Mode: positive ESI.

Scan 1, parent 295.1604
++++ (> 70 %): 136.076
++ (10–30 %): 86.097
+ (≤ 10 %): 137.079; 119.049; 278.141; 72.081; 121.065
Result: No annotation. Retention time: 2.1 min.

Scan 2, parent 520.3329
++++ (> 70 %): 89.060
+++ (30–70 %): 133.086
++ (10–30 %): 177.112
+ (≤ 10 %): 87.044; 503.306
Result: C22H46O12, seen as [M+NH4]+. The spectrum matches undecaethylene glycol, OCCOCCOCCOCCOCCOCCOCCOCCOCCOCCOCCO (MSI level 2). Compound class: Organic oxygen compounds > Organooxygen compounds. Retention time: 2.4 min.
Peak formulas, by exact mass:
87.044 C4H7O2+
89.060 C4H9O2+
133.086 C6H13O3+
177.112 C8H17O4+
503.306 C22H47O12+ (NH3 lost)

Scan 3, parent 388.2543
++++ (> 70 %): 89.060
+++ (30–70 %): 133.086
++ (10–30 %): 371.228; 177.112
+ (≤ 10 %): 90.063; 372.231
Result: Octaethylene glycol, OCCOCCOCCOCCOCCOCCOCCOCCO; C16H34O9, [M+NH4]+. No standard was run. Likely class: Organooxygen compounds. Confidence 0.90. Retention time: 2.0 min.
Peak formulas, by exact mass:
89.060 C4H9O2+
133.086 C6H13O3+
177.112 C8H17O4+
371.228 C16H35O9+ (NH3 lost)
Structure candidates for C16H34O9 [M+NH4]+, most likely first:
Octaethylene glycol, OCCOCCOCCOCCOCCOCCOCCOCCO (0.90)
not listed (0.10)

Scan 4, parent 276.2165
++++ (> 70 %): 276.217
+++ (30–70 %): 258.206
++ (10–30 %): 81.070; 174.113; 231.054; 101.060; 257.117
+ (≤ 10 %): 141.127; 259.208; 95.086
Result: Tentative composition C14H30NO4+. Confidence 0.79. Retention time: 2.3 min.
Peak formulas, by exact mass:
81.070 C6H9+
95.086 C7H11+
101.060 C5H9O2+
141.127 C9H17O+
174.113 C8H16NO3+
258.206 C14H28NO3+ (H2O lost)
276.217 C14H30NO4+ (precursor)

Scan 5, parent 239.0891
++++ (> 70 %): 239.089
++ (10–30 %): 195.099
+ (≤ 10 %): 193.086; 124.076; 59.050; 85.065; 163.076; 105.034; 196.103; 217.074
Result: C10H16NaO5+; most likely C10H16O5 as [M+Na]+. No structure assigned. Confidence 0.90. Retention time: 2.4 min.
Peak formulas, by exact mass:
59.050 C3H7O+
85.065 C5H9O+
105.034 C7H5O+
163.076 C10H11O2+ (H5NaO3 lost)
195.099 C9H16NaO3+ (CO2 lost)
239.089 C10H16NaO5+ (precursor)

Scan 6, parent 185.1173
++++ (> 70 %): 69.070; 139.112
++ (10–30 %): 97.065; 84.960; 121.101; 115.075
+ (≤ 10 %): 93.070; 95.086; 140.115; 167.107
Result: C10H17O3+; most likely C10H16O3 as [M+H]+. No structure assigned. Confidence 0.71. Retention time: 2.4 min.
Peak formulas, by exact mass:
69.070 C5H9+
93.070 C7H9+ (C3H8O3 lost)
95.086 C7H11+ (C3H6O3 lost)
97.065 C6H9O+ (C4H8O2 lost)
115.075 C6H11O2+ (C4H6O lost)
121.101 C9H13+ (CH2O2 + H2O lost)
139.112 C9H15O+ (CH2O2 lost)
167.107 C10H15O2+ (H2O lost)

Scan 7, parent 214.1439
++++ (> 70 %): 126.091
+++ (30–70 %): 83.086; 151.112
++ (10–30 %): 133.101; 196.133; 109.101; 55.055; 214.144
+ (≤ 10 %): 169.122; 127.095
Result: Composition C11H20NO3+; not identified further. Confidence 0.96. Retention time: 2.3 min.
Peak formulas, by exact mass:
55.055 C4H7+
83.086 C6H11+
109.101 C8H13+
126.091 C7H12NO+ (C4H8O2 lost)
133.101 C10H13+ (CH7NO3 lost)
151.112 C10H15O+ (CH5NO2 lost)
169.122 C10H17O2+ (CH3NO lost)
196.133 C11H18NO2+ (H2O lost)
214.144 C11H20NO3+ (precursor)

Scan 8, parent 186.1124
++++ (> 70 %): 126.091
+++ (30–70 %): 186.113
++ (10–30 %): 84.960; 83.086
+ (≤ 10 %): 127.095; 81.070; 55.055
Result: C9H16NO3+; most likely C9H15NO3 as [M+H]+. No structure assigned. Confidence 0.91. Retention time: 2.3 min.
Peak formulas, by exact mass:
55.055 C4H7+
81.070 C6H9+
83.086 C6H11+
126.091 C7H12NO+ (C2H4O2 lost)
186.113 C9H16NO3+ (precursor)

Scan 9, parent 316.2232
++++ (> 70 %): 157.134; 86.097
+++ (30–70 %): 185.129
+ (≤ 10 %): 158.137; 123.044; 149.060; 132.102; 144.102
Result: C15H30N3O4+; most likely C15H29N3O4 as [M+H]+. No structure assigned. Confidence 0.97. Retention time: 2.2 min.
Peak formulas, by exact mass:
86.097 C5H12N+
123.044 C7H7O2+
132.102 C6H14NO2+
144.102 C7H14NO2+
149.060 C9H9O2+
157.134 C8H17N2O+
185.129 C9H17N2O2+
Structure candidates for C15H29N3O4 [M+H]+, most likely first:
Ala-Ile-Ile, CCC(C)C(NC(=O)C(NC(=O)C(C)N)C(C)CC)C(=O)O (0.08)
Ala-Ile-Leu, CCC(C)C(NC(=O)C(C)N)C(=O)NC(CC(C)C)C(=O)O (0.06)
Ala-Leu-Ile, CCC(C)C(NC(=O)C(CC(C)C)NC(=O)C(C)N)C(=O)O (0.05)
Ala-Leu-Leu, CC(C)CC(NC(=O)C(CC(C)C)NC(=O)C(C)N)C(=O)O (0.03)
not listed (0.78)

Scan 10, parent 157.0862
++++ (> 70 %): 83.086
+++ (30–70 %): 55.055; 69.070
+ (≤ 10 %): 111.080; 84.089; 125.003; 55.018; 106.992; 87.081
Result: Composition C8H13O3+; not identified further. Confidence 1.00. Retention time: 2.3 min.
Peak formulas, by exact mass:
55.018 C3H3O+
55.055 C4H7+
69.070 C5H9+ (C3H4O3 lost)
83.086 C6H11+ (C2H2O3 lost)
87.081 C5H11O+ (C3H2O2 lost)
111.080 C7H11O+ (CH2O2 lost)

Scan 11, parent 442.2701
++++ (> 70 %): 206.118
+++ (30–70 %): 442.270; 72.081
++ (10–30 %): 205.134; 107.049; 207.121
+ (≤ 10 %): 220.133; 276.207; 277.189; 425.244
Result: C25H36N3O4+; most likely C25H35N3O4 as [M+H]+. No structure assigned. Likely class: Phenols. Confidence 0.97. Retention time: 2.3 min.
Peak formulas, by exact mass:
72.081 C4H10N+
107.049 C7H7O+
205.134 C12H17N2O+
206.118 C12H16NO2+
220.133 C13H18NO2+
276.207 C16H26N3O+
425.244 C25H33N2O4+ (NH3 lost)
442.270 C25H36N3O4+ (precursor)
Structure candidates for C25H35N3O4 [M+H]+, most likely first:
NCCCCN(CCCNC(=O)CCc1ccc(O)cc1)C(=O)CCc1ccc(O)cc1 (in silico) (0.17)
O=C(CCc1ccc(O)cc1)NCCCCNCCCNC(=O)CCc1ccc(O)cc1 (in silico) (0.03)
not listed (0.80)

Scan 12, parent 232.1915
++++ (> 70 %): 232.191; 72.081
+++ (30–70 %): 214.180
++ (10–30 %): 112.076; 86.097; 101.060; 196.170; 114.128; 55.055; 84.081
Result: C12H26NO3+; most likely C12H25NO3 as [M+H]+. No structure assigned. Confidence 0.92. Retention time: 2.2 min.
Peak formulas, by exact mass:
55.055 C4H7+
72.081 C4H10N+
84.081 C5H10N+
86.097 C5H12N+
101.060 C5H9O2+
112.076 C6H10NO+
114.128 C7H16N+
196.170 C12H22NO+ (2 H2O lost)
214.180 C12H24NO2+ (H2O lost)
232.191 C12H26NO3+ (precursor)

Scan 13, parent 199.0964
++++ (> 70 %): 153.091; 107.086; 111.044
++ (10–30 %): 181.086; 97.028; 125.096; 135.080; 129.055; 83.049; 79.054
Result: Composition C10H15O4+; not identified further. Confidence 1.00. Retention time: 2.4 min.
Peak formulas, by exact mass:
79.054 C6H7+
83.049 C5H7O+
97.028 C5H5O2+
107.086 C8H11+ (C2H4O4 lost)
111.044 C6H7O2+ (C4H8O2 lost)
125.096 C8H13O+ (C2H2O3 lost)
129.055 C6H9O3+ (C4H6O lost)
135.080 C9H11O+ (CH2O2 + H2O lost)
153.091 C9H13O2+ (CH2O2 lost)
181.086 C10H13O3+ (H2O lost)

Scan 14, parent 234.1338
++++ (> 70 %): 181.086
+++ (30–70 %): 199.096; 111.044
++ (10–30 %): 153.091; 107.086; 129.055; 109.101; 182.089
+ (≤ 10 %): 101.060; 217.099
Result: C10H20NO5+; most likely C10H16O5 as [M+NH4]+. No structure assigned. Confidence 0.98. Retention time: 2.4 min.
Peak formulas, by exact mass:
101.060 C5H9O2+
107.086 C8H11+
109.101 C8H13+
111.044 C6H7O2+
129.055 C6H9O3+
153.091 C9H13O2+ (CH7NO3 lost)
181.086 C10H13O3+ (2 H2O + NH3 lost)
199.096 C10H15O4+ (H2O + NH3 lost)

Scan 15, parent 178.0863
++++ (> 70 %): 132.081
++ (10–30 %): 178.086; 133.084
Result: C10H12NO2+; most likely C10H11NO2 as [M+H]+. No structure assigned. Confidence 0.98. Retention time: 2.3 min.
Peak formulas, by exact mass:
132.081 C9H10N+ (CH2O2 lost)
178.086 C10H12NO2+ (precursor)
Structure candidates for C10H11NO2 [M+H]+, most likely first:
1,2,3,4-tetrahydroquinoline-2-carboxylic acid, O=C(O)C1CCc2ccccc2N1 (0.44)
1,2,3,4-tetrahydroquinolin-2-yl formate, O=COC1CCc2ccccc2N1 (0.04)
not listed (0.52)

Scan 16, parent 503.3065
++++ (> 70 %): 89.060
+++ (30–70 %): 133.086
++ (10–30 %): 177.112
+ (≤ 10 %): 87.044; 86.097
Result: Level 2: undecaethylene glycol | C22H46O12 | [M+H]+ | OCCOCCOCCOCCOCCOCCOCCOCCOCCOCCOCCO. Compound class: Organic oxygen compounds / Organooxygen compounds. Retention time: 2.4 min.
Peak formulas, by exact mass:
87.044 C4H7O2+
89.060 C4H9O2+
133.086 C6H13O3+
177.112 C8H17O4+

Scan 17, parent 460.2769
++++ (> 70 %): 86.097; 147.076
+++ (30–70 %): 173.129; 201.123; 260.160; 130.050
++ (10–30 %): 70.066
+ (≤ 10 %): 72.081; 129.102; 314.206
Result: C20H38N5O7+; most likely C20H37N5O7 as [M+H]+. No structure assigned. Confidence 0.98. Retention time: 2.0 min.
Peak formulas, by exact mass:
70.066 C4H8N+
72.081 C4H10N+
86.097 C5H12N+
129.102 C6H13N2O+
130.050 C5H8NO3+
147.076 C5H11N2O3+
173.129 C8H17N2O2+
201.123 C9H17N2O3+
260.160 C11H22N3O4+
314.206 C15H28N3O4+

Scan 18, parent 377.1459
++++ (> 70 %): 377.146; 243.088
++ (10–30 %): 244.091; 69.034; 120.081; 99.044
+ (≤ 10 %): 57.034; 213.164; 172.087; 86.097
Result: Level 3: C17H20N4O6 | [M+H]+ | Riboflavin or isomer | Cc1cc2nc3c(O)nc(=O)nc-3n(CC(O)C(O)C(O)CO)c2cc1C. Compound class: Pteridines and derivatives. Retention time: 2.1 min.
Peak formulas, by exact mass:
57.034 C3H5O+
69.034 C4H5O+
99.044 C5H7O2+
172.087 C10H10N3+
377.146 C17H21N4O6+ (precursor)

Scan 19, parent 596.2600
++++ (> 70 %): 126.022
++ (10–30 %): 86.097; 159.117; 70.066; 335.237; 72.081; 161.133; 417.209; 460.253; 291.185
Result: C26H46NO10S2+; most likely C26H45NO10S2 as [M+H]+. No structure assigned. Likely class: Steroids and steroid derivatives. Confidence 0.92. Retention time: 2.3 min.
Peak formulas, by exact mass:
70.066 C4H8N+
72.081 C4H10N+
86.097 C5H12N+
126.022 C2H8NO3S+
159.117 C12H15+
161.133 C12H17+
335.237 C24H31O+
417.209 C24H33O4S+

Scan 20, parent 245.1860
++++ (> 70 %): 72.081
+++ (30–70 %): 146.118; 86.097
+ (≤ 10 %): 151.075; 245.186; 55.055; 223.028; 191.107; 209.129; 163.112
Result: C12H25N2O3+; most likely C12H24N2O3 as [M+H]+. No structure assigned. Likely class: Carboxylic acids and derivatives. Confidence 0.95. Retention time: 2.3 min.
Peak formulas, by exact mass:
55.055 C4H7+
72.081 C4H10N+
86.097 C5H12N+
146.118 C7H16NO2+ (C5H9NO lost)
163.112 C11H15O+ (CH10N2O2 lost)
245.186 C12H25N2O3+ (precursor)
Structure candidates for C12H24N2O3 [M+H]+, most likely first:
COC(=O)C(CC(C)C)NC(=O)C(N)C(C)C (0.11)
not listed (0.89)

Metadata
Sample origin: Rattus norvegicus
Mass spectrometer: Q Exactive
Study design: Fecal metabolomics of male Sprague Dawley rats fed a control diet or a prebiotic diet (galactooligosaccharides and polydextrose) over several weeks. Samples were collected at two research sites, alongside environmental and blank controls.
Material: feces
Study: ONR RatStudy
Repository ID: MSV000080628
